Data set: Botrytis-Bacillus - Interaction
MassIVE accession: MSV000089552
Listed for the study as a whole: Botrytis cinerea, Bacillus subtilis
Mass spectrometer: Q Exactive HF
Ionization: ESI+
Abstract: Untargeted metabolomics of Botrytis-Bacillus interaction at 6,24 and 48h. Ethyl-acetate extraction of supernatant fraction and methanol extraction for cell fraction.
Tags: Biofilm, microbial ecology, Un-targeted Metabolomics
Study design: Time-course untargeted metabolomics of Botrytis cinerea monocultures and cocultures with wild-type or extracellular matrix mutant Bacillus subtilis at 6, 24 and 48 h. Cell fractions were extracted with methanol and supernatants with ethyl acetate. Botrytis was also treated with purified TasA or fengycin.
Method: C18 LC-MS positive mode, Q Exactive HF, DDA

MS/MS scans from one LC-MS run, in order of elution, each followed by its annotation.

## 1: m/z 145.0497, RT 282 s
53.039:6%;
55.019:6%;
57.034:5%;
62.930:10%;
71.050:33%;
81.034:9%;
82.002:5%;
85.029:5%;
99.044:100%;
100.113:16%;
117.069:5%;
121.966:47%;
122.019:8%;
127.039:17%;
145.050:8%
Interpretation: Peaks explained: 127.039 C6H7O3+, 99.044 C5H7O2+, 71.050 C4H7O+. The ion is C6H9O4+. Possibly formed in the source. (p = 1.00)

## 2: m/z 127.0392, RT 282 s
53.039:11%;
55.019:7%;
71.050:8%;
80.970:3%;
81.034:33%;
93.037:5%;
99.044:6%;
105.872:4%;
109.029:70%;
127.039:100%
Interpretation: Assigned ions: 109.029 C6H5O2+, 99.044 C5H7O2+, 81.034 C5H5O+, 71.050 C4H7O+, 55.019 C3H3O+, 53.039 C4H5+. The ion is C6H7O3+. (p = 1.00)

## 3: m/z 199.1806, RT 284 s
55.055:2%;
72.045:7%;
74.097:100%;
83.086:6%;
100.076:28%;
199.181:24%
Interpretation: C11H23N2O+; most likely C11H22N2O as [M+H]+. No structure assigned. Class: Organic carbonic acids and derivatives. (p = 0.96).
Chance of each structure for C11H22N2O [M+H]+: 0.20 3-cyclohexyl-1,1-diethylurea, CCN(CC)C(=O)NC1CCCCC1 | 0.80 other

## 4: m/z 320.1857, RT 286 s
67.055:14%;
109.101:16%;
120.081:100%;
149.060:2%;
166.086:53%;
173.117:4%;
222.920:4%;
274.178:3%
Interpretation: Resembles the [M+H]+ spectrum of 3-hydroxynonanoyl phenylalanine (CCCCCCC(O)CC(=O)NC(Cc1ccccc1)C(=O)O, m/z 322.2013); the precursor differs by -H2. (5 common, 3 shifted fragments) Ion C18H26NO4+, neutral C18H25NO4. Reads as two fewer hydrogens (one more ring or double bond). The scaffold is a hypothesis.

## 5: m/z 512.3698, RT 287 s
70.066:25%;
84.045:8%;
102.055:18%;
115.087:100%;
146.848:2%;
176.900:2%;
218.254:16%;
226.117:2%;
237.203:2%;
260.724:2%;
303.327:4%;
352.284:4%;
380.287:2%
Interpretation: C27H50N3O6+; most likely C27H49N3O6 as [M+H]+. No structure assigned. Class: Carboxylic acids and derivatives. (p = 0.95).
Chance of each structure for C27H49N3O6 [M+H]+: 0.20 CCCCCCC=CCCCCCCCCC(=O)NC(CCC(=O)O)C(=O)NC(CCCN)C(=O)O (in silico) | 0.80 other

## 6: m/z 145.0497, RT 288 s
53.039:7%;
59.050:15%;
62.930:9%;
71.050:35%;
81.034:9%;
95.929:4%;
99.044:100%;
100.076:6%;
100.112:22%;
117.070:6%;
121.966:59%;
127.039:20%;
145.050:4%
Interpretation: Assigned ions: 127.039 C6H7O3+, 99.044 C5H7O2+, 71.050 C4H7O+. The ion is C6H9O4+. Possibly formed in the source. (p = 1.00)

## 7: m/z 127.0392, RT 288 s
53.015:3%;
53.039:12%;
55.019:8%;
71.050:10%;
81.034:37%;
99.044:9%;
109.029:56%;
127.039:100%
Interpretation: Fragment formulas: 109.029 C6H5O2+, 81.034 C5H5O+, 53.039 C4H5+. The ion is C6H7O3+. (p = 1.00)

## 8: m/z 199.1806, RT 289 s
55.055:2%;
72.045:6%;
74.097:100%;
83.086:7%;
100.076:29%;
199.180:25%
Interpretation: Peaks explained: 100.076 C5H10NO+, 83.086 C6H11+, 74.097 C4H12N+. C11H23N2O+; most likely C11H22N2O as [M+H]+. No structure assigned. Class: Organic carbonic acids and derivatives. (p = 0.96).
Chance of each structure for C11H22N2O [M+H]+: 0.20 3-cyclohexyl-1,1-diethylurea, CCN(CC)C(=O)NC1CCCCC1 | 0.80 other

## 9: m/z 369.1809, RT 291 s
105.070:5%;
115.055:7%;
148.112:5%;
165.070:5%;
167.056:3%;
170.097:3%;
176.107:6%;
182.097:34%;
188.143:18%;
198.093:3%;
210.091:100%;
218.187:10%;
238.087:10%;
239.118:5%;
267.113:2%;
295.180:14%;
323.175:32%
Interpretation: Fragment formulas: 323.175 C20H23N2O2+, 295.180 C19H23N2O+, 238.087 C15H12NO2+, 210.091 C14H12NO+, 188.143 C13H18N+, 182.097 C13H12N+. C21H25N2O4+; most likely C21H24N2O4 as [M+H]+. No structure assigned. Class: Carboxylic acids and derivatives. (p = 0.98)

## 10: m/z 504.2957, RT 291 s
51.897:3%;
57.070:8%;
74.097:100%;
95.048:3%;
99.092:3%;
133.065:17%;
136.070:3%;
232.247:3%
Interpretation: Ion C27H37F3N5O+; neutral C27H36F3N5O, RDBE 11; structure open.

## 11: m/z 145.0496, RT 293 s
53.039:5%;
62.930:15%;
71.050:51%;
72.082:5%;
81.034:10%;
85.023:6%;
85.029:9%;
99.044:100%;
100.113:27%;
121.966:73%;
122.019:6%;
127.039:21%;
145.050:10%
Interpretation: Peaks explained: 127.039 C6H7O3+, 99.044 C5H7O2+, 85.029 C4H5O2+, 81.034 C5H5O+, 71.050 C4H7O+, 53.039 C4H5+. The ion is C6H9O4+. Possibly formed in the source. (p = 1.00)

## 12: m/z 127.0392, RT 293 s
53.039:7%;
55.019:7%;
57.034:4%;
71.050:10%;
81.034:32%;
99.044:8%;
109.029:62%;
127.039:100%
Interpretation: Fragments: 109.029 C6H5O2+, 81.034 C5H5O+. The ion is C6H7O3+. (p = 1.00)

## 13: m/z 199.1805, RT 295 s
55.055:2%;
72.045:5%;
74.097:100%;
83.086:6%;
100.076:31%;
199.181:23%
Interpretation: Peaks explained: 100.076 C5H10NO+, 74.097 C4H12N+. C11H23N2O+; most likely C11H22N2O as [M+H]+. No structure assigned. Class: Organic carbonic acids and derivatives. (p = 0.96).
Chance of each structure for C11H22N2O [M+H]+: 0.20 3-cyclohexyl-1,1-diethylurea, CCN(CC)C(=O)NC1CCCCC1 | 0.80 other

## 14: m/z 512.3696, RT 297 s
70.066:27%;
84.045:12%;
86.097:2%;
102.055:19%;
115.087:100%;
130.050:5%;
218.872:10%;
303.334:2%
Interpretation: Main product ions: 115.087 C5H11N2O+, 70.066 C4H8N+. The ion is C27H50N3O6+. Class: Carboxylic acids and derivatives. (p = 0.97)

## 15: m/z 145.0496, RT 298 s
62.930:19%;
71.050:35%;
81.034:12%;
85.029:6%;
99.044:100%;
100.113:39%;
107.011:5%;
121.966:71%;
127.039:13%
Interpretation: Peaks explained: 99.044 C5H7O2+, 71.050 C4H7O+. The ion is C6H9O4+. Possibly formed in the source. (p = 1.00)

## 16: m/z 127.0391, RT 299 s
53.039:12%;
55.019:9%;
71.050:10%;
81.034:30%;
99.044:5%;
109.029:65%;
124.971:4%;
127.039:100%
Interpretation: Fragments: 109.029 C6H5O2+, 81.034 C5H5O+, 53.039 C4H5+. The ion is C6H7O3+. (p = 1.00)

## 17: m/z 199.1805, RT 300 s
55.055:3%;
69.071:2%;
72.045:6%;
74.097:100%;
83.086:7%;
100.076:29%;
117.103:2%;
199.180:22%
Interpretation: Fragment formulas: 100.076 C5H10NO+, 83.086 C6H11+, 74.097 C4H12N+, 72.045 C3H6NO+. C11H23N2O+; most likely C11H22N2O as [M+H]+. No structure assigned. Class: Organic carbonic acids and derivatives. (p = 0.96).
Chance of each structure for C11H22N2O [M+H]+: 0.20 3-cyclohexyl-1,1-diethylurea, CCN(CC)C(=O)NC1CCCCC1 | 0.80 other

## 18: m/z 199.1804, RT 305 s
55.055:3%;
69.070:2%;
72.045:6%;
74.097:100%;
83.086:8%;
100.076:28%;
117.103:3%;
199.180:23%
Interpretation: Fragments: 100.076 C5H10NO+, 83.086 C6H11+, 74.097 C4H12N+, 72.045 C3H6NO+. C11H23N2O+; most likely C11H22N2O as [M+H]+. No structure assigned. Class: Organic carbonic acids and derivatives. (p = 0.96).
Chance of each structure for C11H22N2O [M+H]+: 0.20 3-cyclohexyl-1,1-diethylurea, CCN(CC)C(=O)NC1CCCCC1 | 0.80 other

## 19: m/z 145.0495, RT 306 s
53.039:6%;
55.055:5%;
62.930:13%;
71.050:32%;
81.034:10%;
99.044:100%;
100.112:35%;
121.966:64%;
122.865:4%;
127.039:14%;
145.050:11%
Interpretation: Assigned ions: 127.039 C6H7O3+, 99.044 C5H7O2+, 81.034 C5H5O+, 71.050 C4H7O+, 55.055 C4H7+, 53.039 C4H5+. The ion is C6H9O4+. (p = 1.00)

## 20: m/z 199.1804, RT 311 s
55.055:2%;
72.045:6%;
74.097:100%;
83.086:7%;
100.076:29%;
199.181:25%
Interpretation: Fragments: 100.076 C5H10NO+, 74.097 C4H12N+. C11H23N2O+; most likely C11H22N2O as [M+H]+. No structure assigned. Class: Organic carbonic acids and derivatives. (p = 0.96).
Chance of each structure for C11H22N2O [M+H]+: 0.20 3-cyclohexyl-1,1-diethylurea, CCN(CC)C(=O)NC1CCCCC1 | 0.80 other

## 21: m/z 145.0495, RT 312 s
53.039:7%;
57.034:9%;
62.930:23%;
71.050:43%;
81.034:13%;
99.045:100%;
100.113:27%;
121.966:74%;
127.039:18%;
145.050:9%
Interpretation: Assigned ions: 127.039 C6H7O3+, 99.045 C5H7O2+, 81.034 C5H5O+, 71.050 C4H7O+. The ion is C6H9O4+. Possibly formed in the source. (p = 1.00)

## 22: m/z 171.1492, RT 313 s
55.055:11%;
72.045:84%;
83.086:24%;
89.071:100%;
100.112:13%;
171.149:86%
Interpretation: Fragments: 89.071 C3H9N2O+, 72.045 C3H6NO+. C9H19N2O+; most likely C9H18N2O as [M+H]+. No structure assigned. (p = 0.90).
Chance of each structure for C9H18N2O [M+H]+: 0.28 3-Cyclohexyl-1,1-dimethylurea, CN(C)C(=O)NC1CCCCC1 | 0.72 other

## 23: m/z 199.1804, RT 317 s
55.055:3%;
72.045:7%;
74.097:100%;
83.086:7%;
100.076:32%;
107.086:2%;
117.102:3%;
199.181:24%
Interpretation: Fragment formulas: 100.076 C5H10NO+, 83.086 C6H11+, 74.097 C4H12N+, 72.045 C3H6NO+. The ion is C11H23N2O+. Class: Organic carbonic acids and derivatives. Possibly formed in the source. (p = 1.00)

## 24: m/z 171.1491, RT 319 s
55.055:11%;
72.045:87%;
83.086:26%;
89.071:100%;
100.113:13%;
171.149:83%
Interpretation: Fragments: 100.113 C6H14N+, 89.071 C3H9N2O+, 83.086 C6H11+, 72.045 C3H6NO+, 55.055 C4H7+. C9H19N2O+; most likely C9H18N2O as [M+H]+. No structure assigned. (p = 0.90).
Chance of each structure for C9H18N2O [M+H]+: 0.28 3-Cyclohexyl-1,1-dimethylurea, CN(C)C(=O)NC1CCCCC1 | 0.72 other

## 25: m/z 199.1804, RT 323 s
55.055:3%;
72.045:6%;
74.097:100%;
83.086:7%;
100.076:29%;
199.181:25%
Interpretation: Fragments: 100.076 C5H10NO+, 83.086 C6H11+, 74.097 C4H12N+, 72.045 C3H6NO+. The ion is C11H23N2O+. Class: Organic carbonic acids and derivatives. Possibly formed in the source. (p = 1.00)

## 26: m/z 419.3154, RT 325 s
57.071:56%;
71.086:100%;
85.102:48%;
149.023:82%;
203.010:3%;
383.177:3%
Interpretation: Main product ions: 149.023 C8H5O3+, 71.086 C5H11+, 57.071 C4H9+. The ion is C26H43O4+. Class: Benzene and substituted derivatives. (p = 1.00)

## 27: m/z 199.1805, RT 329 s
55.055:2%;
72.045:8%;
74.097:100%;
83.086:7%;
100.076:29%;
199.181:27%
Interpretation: Main product ions: 100.076 C5H10NO+, 83.086 C6H11+, 74.097 C4H12N+, 72.045 C3H6NO+. The ion is C11H23N2O+. Class: Organic carbonic acids and derivatives. Possibly formed in the source. (p = 1.00)

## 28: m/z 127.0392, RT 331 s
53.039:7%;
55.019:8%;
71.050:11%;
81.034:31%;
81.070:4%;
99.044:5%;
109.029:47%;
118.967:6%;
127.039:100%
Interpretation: The ion is C6H7O3+. (p = 1.00)

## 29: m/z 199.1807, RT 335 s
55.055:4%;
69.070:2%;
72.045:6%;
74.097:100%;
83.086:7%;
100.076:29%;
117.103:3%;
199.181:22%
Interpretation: Peaks explained: 100.076 C5H10NO+, 83.086 C6H11+, 74.097 C4H12N+, 72.045 C3H6NO+. The ion is C11H23N2O+. Class: Organic carbonic acids and derivatives. Possibly formed in the source. (p = 1.00)
